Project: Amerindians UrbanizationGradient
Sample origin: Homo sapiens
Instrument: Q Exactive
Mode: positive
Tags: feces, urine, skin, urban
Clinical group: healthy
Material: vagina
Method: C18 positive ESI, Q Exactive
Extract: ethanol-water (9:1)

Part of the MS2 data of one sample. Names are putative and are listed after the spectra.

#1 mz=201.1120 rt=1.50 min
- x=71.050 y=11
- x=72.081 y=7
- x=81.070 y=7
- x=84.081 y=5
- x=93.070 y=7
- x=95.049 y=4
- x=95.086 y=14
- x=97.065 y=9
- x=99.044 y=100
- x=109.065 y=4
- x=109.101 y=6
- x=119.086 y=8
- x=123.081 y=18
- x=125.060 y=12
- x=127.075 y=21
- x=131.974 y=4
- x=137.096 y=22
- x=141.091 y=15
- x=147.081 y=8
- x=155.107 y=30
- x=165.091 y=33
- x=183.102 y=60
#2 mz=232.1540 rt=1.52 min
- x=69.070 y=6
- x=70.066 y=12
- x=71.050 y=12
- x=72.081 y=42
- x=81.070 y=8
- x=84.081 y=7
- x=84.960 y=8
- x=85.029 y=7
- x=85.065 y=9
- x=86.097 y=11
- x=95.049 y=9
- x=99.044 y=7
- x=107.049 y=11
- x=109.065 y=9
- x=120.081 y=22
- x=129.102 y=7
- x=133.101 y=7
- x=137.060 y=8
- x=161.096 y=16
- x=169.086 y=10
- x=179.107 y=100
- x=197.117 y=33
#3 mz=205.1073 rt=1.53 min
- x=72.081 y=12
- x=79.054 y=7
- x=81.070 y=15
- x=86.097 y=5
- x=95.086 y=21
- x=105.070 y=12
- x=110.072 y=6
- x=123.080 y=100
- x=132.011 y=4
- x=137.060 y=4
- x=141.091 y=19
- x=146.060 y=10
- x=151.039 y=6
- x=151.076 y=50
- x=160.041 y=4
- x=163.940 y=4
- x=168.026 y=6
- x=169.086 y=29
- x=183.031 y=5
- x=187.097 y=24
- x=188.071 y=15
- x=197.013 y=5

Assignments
1 (201.1120): Ion formula C10H17O4+; adduct and structure open.
Fragment ions: 71.050 C4H7O+; 81.070 C6H9+; 93.070 C7H9+; 95.049 C6H7O+; 95.086 C7H11+; 97.065 C6H9O+; 99.044 C5H7O2+; 109.101 C8H13+ (C2H4O4 lost); 119.086 C9H11+ (CH6O4 lost); 125.060 C7H9O2+ (C3H8O2 lost); 127.075 C7H11O2+ (C3H6O2 lost); 137.096 C9H13O+ (CH2O2 + H2O lost); 141.091 C8H13O2+ (C2H4O2 lost); 147.081 C10H11O+ (3 H2O lost); 155.107 C9H15O2+ (CH2O2 lost); 165.091 C10H13O2+ (2 H2O lost); 183.102 C10H15O3+ (H2O lost)
2 (232.1540): Ion formula C11H22NO4+; adduct and structure open. Estimated probability 1.00.
Fragment ions: 69.070 C5H9+; 71.050 C4H7O+; 81.070 C6H9+; 85.029 C4H5O2+; 85.065 C5H9O+; 95.049 C6H7O+; 99.044 C5H7O2+; 107.049 C7H7O+; 109.065 C7H9O+; 137.060 C8H9O2+ (C3H13NO2 lost); 161.096 C11H13O+ (H9NO3 lost); 169.086 C9H13O3+ (C2H9NO lost); 179.107 C11H15O2+ (2 H2O + NH3 lost); 197.117 C11H17O3+ (H2O + NH3 lost)
3 (205.1073): C9H17O5+; most likely C9H16O5 as [M+H]+. No structure assigned. Estimated probability 0.96.
Ranked candidates for C9H16O5 [M+H]+: 4-hydroxynonanedioic acid, O=C(O)CCCCC(O)CCC(=O)O: 15%; 3-hydroxynonanedioic acid, O=C(O)CCCCCC(O)CC(=O)O (in silico): 8%; 2-hydroxynonanedioic acid, O=C(O)CCCCCCC(O)C(=O)O: 7%; not listed: 70%
Fragment ions: 79.054 C6H7+; 81.070 C6H9+; 95.086 C7H11+; 105.070 C8H9+; 141.091 C8H13O2+ (CH2O2 + H2O lost); 151.076 C9H11O2+ (3 H2O lost); 169.086 C9H13O3+ (2 H2O lost); 187.097 C9H15O4+ (H2O lost)
